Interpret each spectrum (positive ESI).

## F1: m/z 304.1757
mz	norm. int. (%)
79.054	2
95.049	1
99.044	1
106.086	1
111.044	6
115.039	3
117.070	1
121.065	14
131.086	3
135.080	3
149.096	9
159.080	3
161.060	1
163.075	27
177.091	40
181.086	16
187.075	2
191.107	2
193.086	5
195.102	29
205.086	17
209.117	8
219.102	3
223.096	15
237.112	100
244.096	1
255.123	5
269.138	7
Likely formula C14H22O6 ([M+NH4]+, ion C14H26NO6+). tR 6.5 min.
Annotated peaks: 111.044 C6H7O2+ (loss of C8H19NO4); 121.065 C8H9O+ (loss of C6H17NO5); 149.096 C10H13O+ (loss of C4H13NO5); 163.075 C10H11O2+ (loss of C4H15NO4); 177.091 C11H13O2+ (loss of C3H13NO4); 193.086 C11H13O3+ (loss of C3H13NO3); 195.102 C11H15O3+ (loss of C3H11NO3); 205.086 C12H13O3+ (loss of C2H13NO3); 209.117 C12H17O3+ (loss of C2H9NO3); 223.096 C12H15O4+ (loss of C2H11NO2); 237.112 C13H17O4+ (loss of CH9NO2); 255.123 C13H19O5+ (loss of CH7NO); 269.138 C14H21O5+ (loss of H2O + NH3)

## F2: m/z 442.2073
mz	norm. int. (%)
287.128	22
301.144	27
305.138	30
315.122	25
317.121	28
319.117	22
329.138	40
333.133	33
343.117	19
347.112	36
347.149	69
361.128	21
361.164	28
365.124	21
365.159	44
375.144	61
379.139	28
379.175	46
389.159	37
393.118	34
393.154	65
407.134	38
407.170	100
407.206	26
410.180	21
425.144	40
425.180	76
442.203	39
The ion is C21H32NO9+. tR 6.6 min.
Annotated peaks: 301.144 C18H21O4+ (loss of C3H11NO5); 305.138 C17H21O5+ (loss of C4H11NO4); 315.122 C18H19O5+ (loss of C3H13NO4); 329.138 C19H21O5+ (loss of C2H11NO4); 333.133 C18H21O6+ (loss of C3H11NO3); 343.117 C19H19O6+ (loss of C2H13NO3); 347.112 C18H19O7+ (loss of C3H13NO2); 347.149 C19H23O6+ (loss of C2H9NO3); 361.128 C19H21O7+ (loss of C2H11NO2); 361.164 C20H25O6+ (loss of CH7NO3); 365.159 C19H25O7+ (loss of C2H7NO2); 375.144 C20H23O7+ (loss of CH9NO2); 379.139 C19H23O8+ (loss of C2H9NO); 379.175 C20H27O7+ (loss of CH5NO2); 389.159 C21H25O7+ (loss of 2 H2O + NH3); 393.154 C20H25O8+ (loss of CH7NO); 407.170 C21H27O8+ (loss of H2O + NH3); 410.180 C20H28NO8+ (loss of CH4O); 425.180 C21H29O9+ (loss of NH3); 442.203 C21H32NO9+ (precursor)

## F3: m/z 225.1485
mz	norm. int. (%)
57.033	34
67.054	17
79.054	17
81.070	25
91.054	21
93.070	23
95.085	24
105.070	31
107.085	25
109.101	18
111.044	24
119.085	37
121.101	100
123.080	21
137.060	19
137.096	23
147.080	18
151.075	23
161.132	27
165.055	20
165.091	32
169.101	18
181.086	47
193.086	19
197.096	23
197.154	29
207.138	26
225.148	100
The ion is C13H21O3+. tR 6.6 min.
Annotated peaks: 57.033 C3H5O+ (loss of C10H16O2); 67.054 C5H7+ (loss of C8H14O3); 79.054 C6H7+ (loss of C7H14O3); 81.070 C6H9+ (loss of C7H12O3); 91.054 C7H7+ (loss of C6H14O3); 93.070 C7H9+ (loss of C6H12O3); 95.085 C7H11+ (loss of C6H10O3); 105.070 C8H9+ (loss of C5H12O3); 107.085 C8H11+ (loss of C5H10O3); 109.101 C8H13+ (loss of C5H8O3); 111.044 C6H7O2+ (loss of C7H14O); 119.085 C9H11+ (loss of C4H10O3); 121.101 C9H13+ (loss of C4H8O3); 123.080 C8H11O+ (loss of C5H10O2); 137.060 C8H9O2+ (loss of C5H12O); 137.096 C9H13O+ (loss of C4H8O2); 147.080 C10H11O+ (loss of C3H10O2); 151.075 C9H11O2+ (loss of C4H10O); 161.132 C12H17+ (loss of CH2O2 + H2O); 165.091 C10H13O2+ (loss of C3H8O); 181.086 C10H13O3+ (loss of C3H8); 197.154 C12H21O2+ (loss of CO); 207.138 C13H19O2+ (loss of H2O); 225.148 C13H21O3+ (precursor)

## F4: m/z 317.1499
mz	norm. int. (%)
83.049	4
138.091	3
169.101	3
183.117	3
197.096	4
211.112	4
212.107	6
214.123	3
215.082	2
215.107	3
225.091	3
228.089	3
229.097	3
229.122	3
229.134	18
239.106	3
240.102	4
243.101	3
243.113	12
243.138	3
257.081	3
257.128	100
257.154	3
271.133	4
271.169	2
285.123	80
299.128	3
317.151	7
Likely formula C17H20N2O4 ([M+H]+, ion C17H21N2O4+). tR 6.7 min.
Structure candidates for C17H20N2O4 [M+H]+, most likely first: C=CC1=C(C)C(=CC2=C(C)C(CCC(=O)OC)C(=O)N2)NC1=O (in silico): 0.14; CCC1=C(C=C2NC(=O)C(C=CC(=O)OC)=C2C)NC(=O)C1C (in silico): 0.04; something else: 0.82
Annotated peaks: 212.107 C14H14NO+ (loss of C3H7NO3); 229.134 C14H17N2O+ (loss of C3H4O3); 243.113 C14H15N2O2+ (loss of C3H6O2); 257.128 C15H17N2O2+ (loss of C2H4O2); 285.123 C16H17N2O3+ (loss of CH4O); 317.151 C17H21N2O4+ (precursor)

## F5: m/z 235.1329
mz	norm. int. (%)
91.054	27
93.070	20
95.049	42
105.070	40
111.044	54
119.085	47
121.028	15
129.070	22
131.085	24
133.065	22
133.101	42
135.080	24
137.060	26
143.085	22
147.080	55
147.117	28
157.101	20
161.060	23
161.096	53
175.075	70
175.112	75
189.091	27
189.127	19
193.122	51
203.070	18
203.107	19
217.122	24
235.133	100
The ion is C14H19O3+. tR 6.6 min.
Annotated peaks: 91.054 C7H7+ (loss of C7H12O3); 93.070 C7H9+ (loss of C7H10O3); 95.049 C6H7O+ (loss of C8H12O2); 105.070 C8H9+ (loss of C6H10O3); 111.044 C6H7O2+ (loss of C8H12O); 119.085 C9H11+ (loss of C5H8O3); 121.028 C7H5O2+ (loss of C7H14O); 129.070 C10H9+ (loss of C4H10O3); 131.085 C10H11+ (loss of C4H8O3); 133.065 C9H9O+ (loss of C5H10O2); 133.101 C10H13+ (loss of C4H6O3); 135.080 C9H11O+ (loss of C5H8O2); 137.060 C8H9O2+ (loss of C6H10O); 143.085 C11H11+ (loss of C3H8O3); 147.080 C10H11O+ (loss of C4H8O2); 147.117 C11H15+ (loss of C3H4O3); 157.101 C12H13+ (loss of C2H6O3); 161.060 C10H9O2+ (loss of C4H10O); 161.096 C11H13O+ (loss of C3H6O2); 175.075 C11H11O2+ (loss of C3H8O); 175.112 C12H15O+ (loss of C2H4O2); 189.091 C12H13O2+ (loss of C2H6O); 189.127 C13H17O+ (loss of CH2O2); 193.122 C12H17O2+ (loss of C2H2O); 203.107 C13H15O2+ (loss of CH4O); 217.122 C14H17O2+ (loss of H2O); 235.133 C14H19O3+ (precursor)

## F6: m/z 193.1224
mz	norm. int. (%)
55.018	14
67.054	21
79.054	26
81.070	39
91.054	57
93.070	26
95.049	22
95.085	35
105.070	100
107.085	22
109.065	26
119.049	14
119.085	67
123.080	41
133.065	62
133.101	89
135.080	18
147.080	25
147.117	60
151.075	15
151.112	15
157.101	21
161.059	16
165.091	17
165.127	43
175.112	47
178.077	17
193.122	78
The ion is C12H17O2+. tR 6.7 min.
Annotated peaks: 55.018 C3H3O+ (loss of C9H14O); 67.054 C5H7+ (loss of C7H10O2); 79.054 C6H7+ (loss of C6H10O2); 81.070 C6H9+ (loss of C6H8O2); 91.054 C7H7+ (loss of C5H10O2); 93.070 C7H9+ (loss of C5H8O2); 95.049 C6H7O+ (loss of C6H10O); 95.085 C7H11+ (loss of C5H6O2); 105.070 C8H9+ (loss of C4H8O2); 107.085 C8H11+ (loss of C4H6O2); 109.065 C7H9O+ (loss of C5H8O); 119.049 C8H7O+ (loss of C4H10O); 119.085 C9H11+ (loss of C3H6O2); 123.080 C8H11O+ (loss of C4H6O); 133.065 C9H9O+ (loss of C3H8O); 133.101 C10H13+ (loss of C2H4O2); 135.080 C9H11O+ (loss of C3H6O); 147.080 C10H11O+ (loss of C2H6O); 147.117 C11H15+ (loss of CH2O2); 151.075 C9H11O2+ (loss of C3H6); 151.112 C10H15O+ (loss of C2H2O); 157.101 C12H13+ (loss of 2 H2O); 165.091 C10H13O2+ (loss of C2H4); 165.127 C11H17O+ (loss of CO); 175.112 C12H15O+ (loss of H2O); 193.122 C12H17O2+ (precursor)

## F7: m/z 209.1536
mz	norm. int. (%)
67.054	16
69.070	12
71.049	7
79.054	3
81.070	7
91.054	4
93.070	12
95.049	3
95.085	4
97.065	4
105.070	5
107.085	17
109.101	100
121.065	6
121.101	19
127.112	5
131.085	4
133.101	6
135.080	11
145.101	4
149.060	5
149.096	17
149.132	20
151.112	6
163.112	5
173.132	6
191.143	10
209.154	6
The ion is C13H21O2+. tR 6.6 min.
Annotated peaks: 67.054 C5H7+ (loss of C8H14O2); 69.070 C5H9+ (loss of C8H12O2); 71.049 C4H7O+ (loss of C9H14O); 81.070 C6H9+ (loss of C7H12O2); 91.054 C7H7+ (loss of C6H14O2); 93.070 C7H9+ (loss of C6H12O2); 105.070 C8H9+ (loss of C5H12O2); 107.085 C8H11+ (loss of C5H10O2); 109.101 C8H13+ (loss of C5H8O2); 121.065 C8H9O+ (loss of C5H12O); 121.101 C9H13+ (loss of C4H8O2); 127.112 C8H15O+ (loss of C5H6O); 131.085 C10H11+ (loss of C3H10O2); 133.101 C10H13+ (loss of C3H8O2); 135.080 C9H11O+ (loss of C4H10O); 149.096 C10H13O+ (loss of C3H8O); 149.132 C11H17+ (loss of C2H4O2); 151.112 C10H15O+ (loss of C3H6O); 163.112 C11H15O+ (loss of C2H6O); 173.132 C13H17+ (loss of 2 H2O); 191.143 C13H19O+ (loss of H2O); 209.154 C13H21O2+ (precursor)

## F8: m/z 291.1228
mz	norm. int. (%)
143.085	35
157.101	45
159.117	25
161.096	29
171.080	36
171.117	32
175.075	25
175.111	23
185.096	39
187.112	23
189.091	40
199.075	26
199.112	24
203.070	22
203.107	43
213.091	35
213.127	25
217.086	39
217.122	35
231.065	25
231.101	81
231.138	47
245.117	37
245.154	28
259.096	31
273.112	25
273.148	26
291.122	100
The ion is C16H19O5+. tR 6.7 min.
Annotated peaks: 143.085 C11H11+ (loss of C5H8O5); 157.101 C12H13+ (loss of C4H6O5); 159.117 C12H15+ (loss of C4H4O5); 161.096 C11H13O+ (loss of C5H6O4); 171.080 C12H11O+ (loss of C4H8O4); 171.117 C13H15+ (loss of C3H4O5); 175.075 C11H11O2+ (loss of C5H8O3); 175.111 C12H15O+ (loss of C4H4O4); 185.096 C13H13O+ (loss of C3H6O4); 187.112 C13H15O+ (loss of C3H4O4); 189.091 C12H13O2+ (loss of C4H6O3); 199.075 C13H11O2+ (loss of C3H8O3); 199.112 C14H15O+ (loss of C2H4O4); 203.070 C12H11O3+ (loss of C4H8O2); 203.107 C13H15O2+ (loss of C3H4O3); 213.091 C14H13O2+ (loss of C2H6O3); 213.127 C15H17O+ (loss of CH2O4); 217.086 C13H13O3+ (loss of C3H6O2); 217.122 C14H17O2+ (loss of C2H2O3); 231.065 C13H11O4+ (loss of C3H8O); 231.101 C14H15O3+ (loss of C2H4O2); 245.117 C15H17O3+ (loss of CH2O2); 259.096 C15H15O4+ (loss of CH4O); 273.112 C16H17O4+ (loss of H2O); 291.122 C16H19O5+ (precursor)

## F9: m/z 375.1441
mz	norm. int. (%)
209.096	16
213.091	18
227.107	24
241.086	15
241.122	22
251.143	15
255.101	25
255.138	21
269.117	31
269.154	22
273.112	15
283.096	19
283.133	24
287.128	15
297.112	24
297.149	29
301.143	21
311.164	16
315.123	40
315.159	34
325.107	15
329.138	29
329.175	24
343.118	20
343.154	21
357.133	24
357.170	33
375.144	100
The ion is C20H23O7+. tR 6.6 min.
Annotated peaks: 209.096 C15H13O+ (loss of C5H10O6); 213.091 C14H13O2+ (loss of C6H10O5); 227.107 C15H15O2+ (loss of C5H8O5); 241.086 C15H13O3+ (loss of C5H10O4); 241.122 C16H17O2+ (loss of C4H6O5); 251.143 C18H19O+ (loss of C2H4O6); 255.101 C16H15O3+ (loss of C4H8O4); 255.138 C17H19O2+ (loss of C3H4O5); 269.117 C17H17O3+ (loss of C3H6O4); 269.154 C18H21O2+ (loss of C2H2O5); 273.112 C16H17O4+ (loss of C4H6O3); 283.096 C17H15O4+ (loss of C3H8O3); 283.133 C18H19O3+ (loss of C2H4O4); 287.128 C17H19O4+ (loss of C3H4O3); 297.112 C18H17O4+ (loss of C2H6O3); 297.149 C19H21O3+ (loss of CH2O4); 301.143 C18H21O4+ (loss of C2H2O3); 315.123 C18H19O5+ (loss of C2H4O2); 325.107 C19H17O5+ (loss of CH6O2); 329.138 C19H21O5+ (loss of CH2O2); 343.118 C19H19O6+ (loss of CH4O); 357.133 C20H21O6+ (loss of H2O); 375.144 C20H23O7+ (precursor)

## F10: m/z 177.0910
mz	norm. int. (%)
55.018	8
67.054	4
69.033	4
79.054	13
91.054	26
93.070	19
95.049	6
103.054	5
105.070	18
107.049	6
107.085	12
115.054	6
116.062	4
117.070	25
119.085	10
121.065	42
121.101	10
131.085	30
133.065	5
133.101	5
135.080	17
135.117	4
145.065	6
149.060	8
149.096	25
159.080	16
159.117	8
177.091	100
The ion is C11H13O2+. tR 6.6 min.
Annotated peaks: 55.018 C3H3O+ (loss of C8H10O); 67.054 C5H7+ (loss of C6H6O2); 69.033 C4H5O+ (loss of C7H8O); 79.054 C6H7+ (loss of C5H6O2); 91.054 C7H7+ (loss of C4H6O2); 93.070 C7H9+ (loss of C4H4O2); 95.049 C6H7O+ (loss of C5H6O); 103.054 C8H7+ (loss of C3H6O2); 105.070 C8H9+ (loss of C3H4O2); 107.049 C7H7O+ (loss of C4H6O); 107.085 C8H11+ (loss of C3H2O2); 115.054 C9H7+ (loss of C2H6O2); 117.070 C9H9+ (loss of C2H4O2); 119.085 C9H11+ (loss of C2H2O2); 121.065 C8H9O+ (loss of C3H4O); 121.101 C9H13+ (loss of C2O2); 131.085 C10H11+ (loss of CH2O2); 133.065 C9H9O+ (loss of C2H4O); 133.101 C10H13+ (loss of CO2); 135.080 C9H11O+ (loss of C2H2O); 145.065 C10H9O+ (loss of CH4O); 149.060 C9H9O2+ (loss of C2H4); 149.096 C10H13O+ (loss of CO); 159.080 C11H11O+ (loss of H2O); 177.091 C11H13O2+ (precursor)

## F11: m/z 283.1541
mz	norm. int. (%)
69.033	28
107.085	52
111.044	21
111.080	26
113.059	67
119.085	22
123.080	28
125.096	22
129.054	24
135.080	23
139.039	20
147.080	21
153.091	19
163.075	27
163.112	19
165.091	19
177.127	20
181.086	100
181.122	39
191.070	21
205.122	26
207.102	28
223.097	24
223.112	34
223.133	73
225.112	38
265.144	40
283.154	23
The ion is C15H23O5+. tR 6.6 min.
Annotated peaks: 69.033 C4H5O+; 107.085 C8H11+ (loss of C7H12O5); 111.044 C6H7O2+ (loss of C9H16O3); 111.080 C7H11O+ (loss of C8H12O4); 113.059 C6H9O2+ (loss of C9H14O3); 119.085 C9H11+ (loss of C6H12O5); 123.080 C8H11O+ (loss of C7H12O4); 125.096 C8H13O+ (loss of C7H10O4); 129.054 C6H9O3+ (loss of C9H14O2); 135.080 C9H11O+ (loss of C6H12O4); 139.039 C7H7O3+ (loss of C8H16O2); 147.080 C10H11O+ (loss of C5H12O4); 153.091 C9H13O2+ (loss of C6H10O3); 163.075 C10H11O2+ (loss of C5H12O3); 163.112 C11H15O+ (loss of C4H8O4); 165.091 C10H13O2+ (loss of C5H10O3); 177.127 C12H17O+ (loss of C3H6O4); 181.086 C10H13O3+ (loss of C5H10O2); 181.122 C11H17O2+ (loss of C4H6O3); 205.122 C13H17O2+ (loss of C2H6O3); 207.102 C12H15O3+ (loss of C3H8O2); 223.097 C12H15O4+ (loss of C3H8O); 223.133 C13H19O3+ (loss of C2H4O2); 225.112 C12H17O4+ (loss of C3H6O); 265.144 C15H21O4+ (loss of H2O); 283.154 C15H23O5+ (precursor)

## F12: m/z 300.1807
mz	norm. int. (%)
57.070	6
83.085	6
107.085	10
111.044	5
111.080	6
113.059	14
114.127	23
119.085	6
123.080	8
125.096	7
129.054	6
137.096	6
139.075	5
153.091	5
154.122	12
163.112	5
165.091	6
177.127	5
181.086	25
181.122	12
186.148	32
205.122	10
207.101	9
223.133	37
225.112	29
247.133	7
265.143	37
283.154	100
The ion is C15H26NO5+. tR 6.6 min.
Annotated peaks: 57.070 C4H9+; 83.085 C6H11+; 107.085 C8H11+ (loss of C7H15NO5); 111.044 C6H7O2+ (loss of C9H19NO3); 111.080 C7H11O+ (loss of C8H15NO4); 113.059 C6H9O2+ (loss of C9H17NO3); 119.085 C9H11+ (loss of C6H15NO5); 123.080 C8H11O+ (loss of C7H15NO4); 125.096 C8H13O+ (loss of C7H13NO4); 129.054 C6H9O3+ (loss of C9H17NO2); 137.096 C9H13O+ (loss of C6H13NO4); 139.075 C8H11O2+ (loss of C7H15NO3); 153.091 C9H13O2+ (loss of C6H13NO3); 154.122 C9H16NO+ (loss of C6H10O4); 163.112 C11H15O+ (loss of C4H11NO4); 165.091 C10H13O2+ (loss of C5H13NO3); 177.127 C12H17O+ (loss of C3H9NO4); 181.086 C10H13O3+ (loss of C5H13NO2); 181.122 C11H17O2+ (loss of C4H9NO3); 186.148 C10H20NO2+ (loss of C5H6O3); 205.122 C13H17O2+ (loss of C2H9NO3); 207.101 C12H15O3+ (loss of C3H11NO2); 223.133 C13H19O3+ (loss of C2H7NO2); 225.112 C12H17O4+ (loss of C3H9NO); 247.133 C15H19O3+ (loss of 2 H2O + NH3); 265.143 C15H21O4+ (loss of H2O + NH3); 283.154 C15H23O5+ (loss of NH3)

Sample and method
Mass spectrometer: Orbitrap Fusion Lumos
Material: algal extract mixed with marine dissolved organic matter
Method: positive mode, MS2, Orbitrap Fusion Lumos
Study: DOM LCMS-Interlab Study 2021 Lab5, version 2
